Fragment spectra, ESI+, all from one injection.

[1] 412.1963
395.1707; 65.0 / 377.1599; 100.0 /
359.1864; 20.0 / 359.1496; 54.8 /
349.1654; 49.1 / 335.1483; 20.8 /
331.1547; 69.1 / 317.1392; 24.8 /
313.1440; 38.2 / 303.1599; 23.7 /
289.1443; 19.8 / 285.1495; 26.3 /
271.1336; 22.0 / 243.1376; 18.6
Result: Fragments: 395.1707 C20H27O8+, 377.1599 C20H25O7+, 359.1496 C20H23O6+, 349.1654 C19H25O6+, 331.1547 C19H23O5+, 313.1440 C19H21O4+. C20H30NO8+; most likely C20H26O8 as [M+NH4]+. No structure assigned. (p = 0.98). Eluted at 6.1 min.

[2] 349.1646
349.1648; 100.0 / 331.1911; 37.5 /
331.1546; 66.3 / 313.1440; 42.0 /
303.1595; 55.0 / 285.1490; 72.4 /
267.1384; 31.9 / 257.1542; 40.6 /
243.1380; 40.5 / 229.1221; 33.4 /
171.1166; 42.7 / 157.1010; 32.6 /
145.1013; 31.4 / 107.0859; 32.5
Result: Assigned ions: 331.1546 C19H23O5+, 313.1440 C19H21O4+, 303.1595 C18H23O4+, 285.1490 C18H21O3+, 257.1542 C17H21O2+, 171.1166 C13H15+. Composition C19H25O6+; not identified further. (p = 1.00). Eluted at 6.1 min.

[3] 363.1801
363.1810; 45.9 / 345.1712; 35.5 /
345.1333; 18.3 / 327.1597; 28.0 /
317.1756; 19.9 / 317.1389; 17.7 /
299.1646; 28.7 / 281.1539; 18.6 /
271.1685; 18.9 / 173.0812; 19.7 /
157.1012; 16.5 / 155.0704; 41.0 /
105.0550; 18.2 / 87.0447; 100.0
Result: Fragments: 345.1712 C20H25O5+, 327.1597 C20H23O4+, 317.1756 C19H25O4+, 299.1646 C19H23O3+, 155.0704 C8H11O3+, 87.0447 C4H7O2+. Composition C20H27O6+; not identified further. (p = 1.00). Eluted at 6.1 min.

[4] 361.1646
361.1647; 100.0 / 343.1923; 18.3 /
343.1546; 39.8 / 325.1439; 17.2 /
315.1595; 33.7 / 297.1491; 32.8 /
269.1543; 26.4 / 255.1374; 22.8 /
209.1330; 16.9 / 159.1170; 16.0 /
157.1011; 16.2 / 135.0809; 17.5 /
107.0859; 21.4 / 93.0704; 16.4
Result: Main product ions: 343.1546 C20H23O5+, 315.1595 C19H23O4+, 297.1491 C19H21O3+, 269.1543 C18H21O2+. Composition C20H25O6+; not identified further. (p = 1.00). Eluted at 6.1 min.

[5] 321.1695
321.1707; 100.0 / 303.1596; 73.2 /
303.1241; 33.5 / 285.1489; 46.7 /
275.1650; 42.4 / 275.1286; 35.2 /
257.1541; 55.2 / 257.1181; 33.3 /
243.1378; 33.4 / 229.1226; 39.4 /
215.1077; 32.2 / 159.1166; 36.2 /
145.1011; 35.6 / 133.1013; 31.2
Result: Fragment formulas: 303.1596 C18H23O4+, 285.1489 C18H21O3+, 257.1541 C17H21O2+. C18H25O5+; most likely C18H24O5 as [M+H]+. No structure assigned. (p = 0.88). Eluted at 6.1 min.

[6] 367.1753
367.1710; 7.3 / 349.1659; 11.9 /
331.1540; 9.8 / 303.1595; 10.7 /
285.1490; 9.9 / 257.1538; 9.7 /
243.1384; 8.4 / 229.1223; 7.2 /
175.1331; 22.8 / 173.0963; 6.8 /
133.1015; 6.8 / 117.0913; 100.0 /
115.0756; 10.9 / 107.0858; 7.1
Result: C19H27O7+; most likely C19H26O7 as [M+H]+. No structure assigned. (p = 0.96). Eluted at 6.2 min.

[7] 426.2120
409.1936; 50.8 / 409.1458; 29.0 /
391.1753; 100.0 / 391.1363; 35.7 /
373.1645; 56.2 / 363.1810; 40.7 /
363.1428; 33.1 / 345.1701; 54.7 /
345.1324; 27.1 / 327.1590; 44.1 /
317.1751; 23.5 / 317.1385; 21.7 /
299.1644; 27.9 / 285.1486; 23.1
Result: Fragments: 391.1753 C21H27O7+, 345.1701 C20H25O5+. C21H32NO8+; most likely C21H28O8 as [M+NH4]+. No structure assigned. (p = 0.95). Eluted at 6.2 min.

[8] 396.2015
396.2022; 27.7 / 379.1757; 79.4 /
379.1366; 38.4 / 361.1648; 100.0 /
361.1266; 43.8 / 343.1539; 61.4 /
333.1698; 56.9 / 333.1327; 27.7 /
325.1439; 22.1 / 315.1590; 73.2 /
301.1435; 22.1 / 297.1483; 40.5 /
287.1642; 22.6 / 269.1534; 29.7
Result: Fragments: 379.1757 C20H27O7+, 361.1648 C20H25O6+, 333.1698 C19H25O5+, 325.1439 C20H21O4+, 301.1435 C18H21O4+, 287.1642 C18H23O3+. C20H30NO7+; most likely C20H26O7 as [M+NH4]+. No structure assigned. (p = 0.97). Eluted at 6.2 min.

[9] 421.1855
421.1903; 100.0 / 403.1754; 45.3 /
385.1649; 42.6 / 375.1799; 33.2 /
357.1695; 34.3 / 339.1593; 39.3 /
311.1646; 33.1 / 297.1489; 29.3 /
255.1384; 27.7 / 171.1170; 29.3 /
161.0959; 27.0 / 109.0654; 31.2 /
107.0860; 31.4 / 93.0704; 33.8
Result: No confident match or formula. Eluted at 6.2 min.

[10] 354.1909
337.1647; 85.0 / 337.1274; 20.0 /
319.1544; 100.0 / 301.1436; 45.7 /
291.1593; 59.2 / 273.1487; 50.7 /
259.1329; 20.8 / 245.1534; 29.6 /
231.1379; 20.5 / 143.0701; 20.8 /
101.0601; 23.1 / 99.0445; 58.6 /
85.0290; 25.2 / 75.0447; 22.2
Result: Fragments: 337.1647 C18H25O6+, 319.1544 C18H23O5+. Composition C18H28NO6+; not identified further. (p = 1.00). Eluted at 6.2 min.

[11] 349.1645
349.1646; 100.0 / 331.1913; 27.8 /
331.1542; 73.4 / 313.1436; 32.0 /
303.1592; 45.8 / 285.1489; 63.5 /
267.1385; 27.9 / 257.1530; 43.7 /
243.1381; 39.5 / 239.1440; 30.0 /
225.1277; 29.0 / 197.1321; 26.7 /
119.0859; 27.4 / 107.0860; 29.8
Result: Composition C19H25O6+; not identified further. (p = 1.00). Eluted at 6.2 min.

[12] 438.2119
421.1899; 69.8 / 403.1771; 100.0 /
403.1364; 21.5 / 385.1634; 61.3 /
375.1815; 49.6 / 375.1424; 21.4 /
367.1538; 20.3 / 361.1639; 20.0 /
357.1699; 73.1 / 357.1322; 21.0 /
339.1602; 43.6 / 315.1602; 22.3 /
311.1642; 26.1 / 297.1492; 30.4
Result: Peaks explained: 403.1771 C22H27O7+, 357.1699 C21H25O5+. C22H32NO8+; most likely C22H28O8 as [M+NH4]+. No structure assigned. (p = 0.93). Eluted at 6.2 min.

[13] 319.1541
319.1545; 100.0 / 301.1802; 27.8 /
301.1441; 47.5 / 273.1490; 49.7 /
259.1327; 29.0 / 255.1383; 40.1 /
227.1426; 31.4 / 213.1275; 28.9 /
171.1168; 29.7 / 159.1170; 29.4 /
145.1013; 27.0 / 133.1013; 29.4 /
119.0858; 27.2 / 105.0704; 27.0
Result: Fragments: 301.1441 C18H21O4+, 273.1490 C17H21O3+, 255.1383 C17H19O2+, 171.1168 C13H15+. Composition C18H23O5+; not identified further. (p = 1.00). Eluted at 6.3 min.

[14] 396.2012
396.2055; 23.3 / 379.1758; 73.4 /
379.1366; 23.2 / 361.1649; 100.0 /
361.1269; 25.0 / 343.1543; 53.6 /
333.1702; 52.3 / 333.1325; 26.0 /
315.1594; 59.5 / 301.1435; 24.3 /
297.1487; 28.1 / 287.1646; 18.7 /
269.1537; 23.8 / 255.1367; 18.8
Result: Fragments: 379.1758 C20H27O7+, 361.1649 C20H25O6+. C20H30NO7+; most likely C20H26O7 as [M+NH4]+. No structure assigned. (p = 0.98). Eluted at 6.3 min.

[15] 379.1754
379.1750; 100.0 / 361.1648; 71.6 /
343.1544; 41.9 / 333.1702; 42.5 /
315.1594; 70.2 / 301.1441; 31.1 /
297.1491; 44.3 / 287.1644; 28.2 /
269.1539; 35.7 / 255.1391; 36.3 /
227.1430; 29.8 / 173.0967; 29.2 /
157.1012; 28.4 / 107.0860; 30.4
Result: Main product ions: 361.1648 C20H25O6+, 315.1594 C19H23O4+, 297.1491 C19H21O3+. Composition C20H27O7+; not identified further. (p = 1.00). Eluted at 6.3 min.

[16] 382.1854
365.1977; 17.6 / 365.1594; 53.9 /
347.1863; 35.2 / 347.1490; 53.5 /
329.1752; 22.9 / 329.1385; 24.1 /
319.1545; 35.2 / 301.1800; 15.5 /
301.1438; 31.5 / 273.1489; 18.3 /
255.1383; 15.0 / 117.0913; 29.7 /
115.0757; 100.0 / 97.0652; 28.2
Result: Assigned ions: 319.1545 C18H23O5+, 115.0757 C6H11O2+. C19H28NO7+; most likely C19H24O7 as [M+NH4]+. No structure assigned. (p = 0.92). Eluted at 6.3 min.

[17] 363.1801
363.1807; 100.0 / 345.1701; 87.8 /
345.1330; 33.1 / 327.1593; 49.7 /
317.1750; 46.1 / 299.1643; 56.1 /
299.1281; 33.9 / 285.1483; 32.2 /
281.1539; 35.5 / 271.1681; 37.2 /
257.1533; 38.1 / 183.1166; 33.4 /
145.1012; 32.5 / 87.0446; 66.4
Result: Fragment formulas: 345.1701 C20H25O5+, 327.1593 C20H23O4+, 317.1750 C19H25O4+, 299.1643 C19H23O3+, 281.1539 C19H21O2+, 87.0446 C4H7O2+. Composition C20H27O6+; not identified further. (p = 1.00). Eluted at 6.3 min.

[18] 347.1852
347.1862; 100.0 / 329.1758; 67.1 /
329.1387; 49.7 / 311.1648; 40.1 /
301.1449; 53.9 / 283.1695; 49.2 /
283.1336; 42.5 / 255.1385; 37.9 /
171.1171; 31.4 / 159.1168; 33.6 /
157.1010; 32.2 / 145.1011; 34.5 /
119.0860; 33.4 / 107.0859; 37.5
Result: Assigned ions: 329.1758 C20H25O4+, 301.1449 C18H21O4+, 283.1695 C19H23O2+. Composition C20H27O5+; not identified further. (p = 1.00). Eluted at 6.4 min.

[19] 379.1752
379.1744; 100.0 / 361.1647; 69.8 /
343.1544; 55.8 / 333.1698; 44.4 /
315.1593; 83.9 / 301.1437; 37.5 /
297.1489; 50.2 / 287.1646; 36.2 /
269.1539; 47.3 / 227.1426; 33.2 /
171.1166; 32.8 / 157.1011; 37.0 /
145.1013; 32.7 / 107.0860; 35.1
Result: Peaks explained: 361.1647 C20H25O6+, 343.1544 C20H23O5+, 315.1593 C19H23O4+. Composition C20H27O7+; not identified further. (p = 1.00). Eluted at 6.4 min.

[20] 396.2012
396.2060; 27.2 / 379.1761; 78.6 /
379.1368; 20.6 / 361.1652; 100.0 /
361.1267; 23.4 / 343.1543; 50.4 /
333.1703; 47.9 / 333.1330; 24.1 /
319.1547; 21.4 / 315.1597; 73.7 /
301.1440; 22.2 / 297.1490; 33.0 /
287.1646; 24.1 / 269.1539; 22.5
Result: Peaks explained: 379.1761 C20H27O7+, 361.1652 C20H25O6+, 343.1543 C20H23O5+, 333.1703 C19H25O5+, 315.1597 C19H23O4+, 297.1490 C19H21O3+. C20H30NO7+; most likely C20H26O7 as [M+NH4]+. No structure assigned. (p = 0.96). Eluted at 6.4 min.

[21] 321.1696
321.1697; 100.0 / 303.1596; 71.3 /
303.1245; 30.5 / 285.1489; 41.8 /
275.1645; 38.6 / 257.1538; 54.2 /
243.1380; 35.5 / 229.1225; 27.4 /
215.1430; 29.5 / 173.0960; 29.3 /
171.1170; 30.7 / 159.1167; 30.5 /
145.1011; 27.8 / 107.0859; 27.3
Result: Assigned ions: 303.1596 C18H23O4+, 285.1489 C18H21O3+, 275.1645 C17H23O3+, 257.1538 C17H21O2+. Composition C18H25O5+; not identified further. (p = 1.00). Eluted at 6.4 min.

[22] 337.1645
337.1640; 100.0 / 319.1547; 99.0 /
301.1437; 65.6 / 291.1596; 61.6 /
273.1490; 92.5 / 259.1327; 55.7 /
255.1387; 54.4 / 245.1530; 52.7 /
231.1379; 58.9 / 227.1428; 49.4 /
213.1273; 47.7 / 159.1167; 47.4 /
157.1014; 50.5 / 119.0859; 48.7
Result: Assigned ions: 319.1547 C18H23O5+, 301.1437 C18H21O4+, 291.1596 C17H23O4+, 273.1490 C17H21O3+. Composition C18H25O6+; not identified further. (p = 1.00). Eluted at 6.4 min.

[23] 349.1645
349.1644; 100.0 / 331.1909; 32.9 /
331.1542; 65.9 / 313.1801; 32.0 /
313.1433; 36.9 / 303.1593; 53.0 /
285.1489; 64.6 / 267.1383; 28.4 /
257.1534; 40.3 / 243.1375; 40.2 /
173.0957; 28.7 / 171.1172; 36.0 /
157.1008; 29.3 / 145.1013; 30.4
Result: Fragments: 331.1542 C19H23O5+, 303.1593 C18H23O4+, 285.1489 C18H21O3+, 171.1172 C13H15+. Composition C19H25O6+; not identified further. (p = 1.00). Eluted at 6.4 min.

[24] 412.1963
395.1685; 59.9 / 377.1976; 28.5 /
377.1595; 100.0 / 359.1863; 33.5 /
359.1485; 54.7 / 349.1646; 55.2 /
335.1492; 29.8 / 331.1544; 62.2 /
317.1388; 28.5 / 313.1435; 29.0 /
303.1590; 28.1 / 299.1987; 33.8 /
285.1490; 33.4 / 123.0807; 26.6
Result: Main product ions: 377.1595 C20H25O7+, 331.1544 C19H23O5+. C20H30NO8+; most likely C20H26O8 as [M+NH4]+. No structure assigned. (p = 0.95). Eluted at 6.5 min.

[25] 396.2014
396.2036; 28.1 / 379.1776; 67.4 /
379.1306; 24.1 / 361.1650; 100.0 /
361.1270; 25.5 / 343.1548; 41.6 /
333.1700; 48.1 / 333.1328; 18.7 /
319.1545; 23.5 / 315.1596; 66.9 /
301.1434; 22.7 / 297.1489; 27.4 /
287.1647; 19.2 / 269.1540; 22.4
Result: Assigned ions: 361.1650 C20H25O6+, 333.1700 C19H25O5+, 315.1596 C19H23O4+. C20H30NO7+; most likely C20H26O7 as [M+NH4]+. No structure assigned. (p = 0.96). Eluted at 6.5 min.

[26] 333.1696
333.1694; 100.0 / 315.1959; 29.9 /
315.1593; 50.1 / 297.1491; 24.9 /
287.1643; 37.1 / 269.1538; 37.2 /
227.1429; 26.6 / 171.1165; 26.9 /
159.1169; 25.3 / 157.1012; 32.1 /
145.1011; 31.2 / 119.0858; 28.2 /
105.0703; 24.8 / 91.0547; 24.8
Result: Main product ions: 315.1593 C19H23O4+, 287.1643 C18H23O3+, 269.1538 C18H21O2+, 157.1012 C12H13+, 145.1011 C11H13+, 119.0858 C9H11+. Composition C19H25O5+; not identified further. (p = 1.00). Eluted at 6.5 min.

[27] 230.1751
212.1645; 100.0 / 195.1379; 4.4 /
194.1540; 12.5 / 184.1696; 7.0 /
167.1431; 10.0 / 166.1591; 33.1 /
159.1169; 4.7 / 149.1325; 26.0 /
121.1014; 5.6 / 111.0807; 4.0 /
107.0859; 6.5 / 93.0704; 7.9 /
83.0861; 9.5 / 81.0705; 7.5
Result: C12H24NO3+; most likely C12H23NO3 as [M+H]+. No structure assigned. Likely class: Fatty Acyls. (p = 0.98). Eluted at 6.5 min.
Possible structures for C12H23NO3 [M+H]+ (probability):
- 12-amino-12-oxododecanoic acid, NC(=O)CCCCCCCCCCC(=O)O (in silico) 0.21
- something else 0.79

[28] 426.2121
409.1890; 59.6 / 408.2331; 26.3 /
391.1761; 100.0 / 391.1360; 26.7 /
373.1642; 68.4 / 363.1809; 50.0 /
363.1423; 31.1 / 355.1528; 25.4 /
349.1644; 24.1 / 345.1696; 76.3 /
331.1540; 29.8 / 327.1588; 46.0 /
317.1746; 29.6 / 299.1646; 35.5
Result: Assigned ions: 391.1761 C21H27O7+, 363.1809 C20H27O6+, 299.1646 C19H23O3+. C21H32NO8+; most likely C21H28O8 as [M+NH4]+. No structure assigned. (p = 0.91). Eluted at 6.5 min.

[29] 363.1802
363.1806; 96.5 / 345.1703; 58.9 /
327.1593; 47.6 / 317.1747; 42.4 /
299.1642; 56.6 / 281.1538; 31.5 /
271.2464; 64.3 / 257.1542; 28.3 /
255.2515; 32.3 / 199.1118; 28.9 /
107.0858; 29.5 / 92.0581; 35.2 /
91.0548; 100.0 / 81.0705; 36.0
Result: Assigned ions: 345.1703 C20H25O5+, 327.1593 C20H23O4+, 317.1747 C19H25O4+, 299.1642 C19H23O3+, 91.0548 C7H7+, 81.0705 C6H9+. C20H27O6+; most likely C20H26O6 as [M+H]+. No structure assigned. (p = 0.92). Eluted at 6.5 min.

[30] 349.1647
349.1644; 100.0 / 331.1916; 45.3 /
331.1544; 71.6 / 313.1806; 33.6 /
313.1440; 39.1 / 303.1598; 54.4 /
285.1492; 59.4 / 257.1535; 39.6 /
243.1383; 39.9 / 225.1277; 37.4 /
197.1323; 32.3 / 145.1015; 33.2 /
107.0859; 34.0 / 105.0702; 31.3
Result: Main product ions: 331.1544 C19H23O5+, 313.1440 C19H21O4+, 303.1598 C18H23O4+, 285.1492 C18H21O3+, 257.1535 C17H21O2+, 243.1383 C16H19O2+. Composition C19H25O6+; not identified further. (p = 1.00). Eluted at 6.5 min.

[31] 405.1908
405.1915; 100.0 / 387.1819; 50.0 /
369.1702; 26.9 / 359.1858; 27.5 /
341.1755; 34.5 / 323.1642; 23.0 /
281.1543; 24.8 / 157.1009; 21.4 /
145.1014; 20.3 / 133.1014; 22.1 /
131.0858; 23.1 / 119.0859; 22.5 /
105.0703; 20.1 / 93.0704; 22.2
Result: Assigned ions: 387.1819 C22H27O6+, 369.1702 C22H25O5+, 359.1858 C21H27O5+, 341.1755 C21H25O4+. C22H29O7+; most likely C22H28O7 as [M+H]+. No structure assigned. (p = 0.84). Eluted at 6.5 min.
Possible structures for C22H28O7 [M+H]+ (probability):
- CC12CCC(=O)OC1=CCC1C2C(=O)CC2(C)C1CCC21OCOC12COCO2 0.19
- CC1C(=O)OC2CC34C5OC(=O)C3(OC3OC(=O)C(C)C34C(C(C)(C)C)C5C)C21 0.04
- something else 0.77

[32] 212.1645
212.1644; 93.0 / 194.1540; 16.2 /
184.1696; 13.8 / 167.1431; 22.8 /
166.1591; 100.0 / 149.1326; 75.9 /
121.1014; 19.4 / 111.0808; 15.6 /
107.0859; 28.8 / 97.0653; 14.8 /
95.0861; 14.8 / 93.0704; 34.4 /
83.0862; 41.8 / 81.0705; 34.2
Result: Peaks explained: 166.1591 C11H20N+, 149.1326 C11H17+, 83.0862 C6H11+. Composition C12H22NO2+; not identified further. (p = 1.00). Eluted at 6.6 min.

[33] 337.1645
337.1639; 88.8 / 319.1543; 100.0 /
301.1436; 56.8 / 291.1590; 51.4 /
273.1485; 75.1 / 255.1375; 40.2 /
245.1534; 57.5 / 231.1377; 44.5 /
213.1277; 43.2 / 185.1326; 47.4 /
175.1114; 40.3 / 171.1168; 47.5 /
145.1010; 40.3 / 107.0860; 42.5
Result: C18H25O6+; most likely C18H24O6 as [M+H]+. No structure assigned. (p = 0.95). Eluted at 6.6 min.

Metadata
Source given for the study: environmental samples
Mass spectrometer: Q Exactive
Preparation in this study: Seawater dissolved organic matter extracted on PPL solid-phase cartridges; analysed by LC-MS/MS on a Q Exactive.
Sample: setting: coastal survey (MBHUI); material: seawater dissolved organic matter (PPL extract); extract: PPL solid phase extraction
Title: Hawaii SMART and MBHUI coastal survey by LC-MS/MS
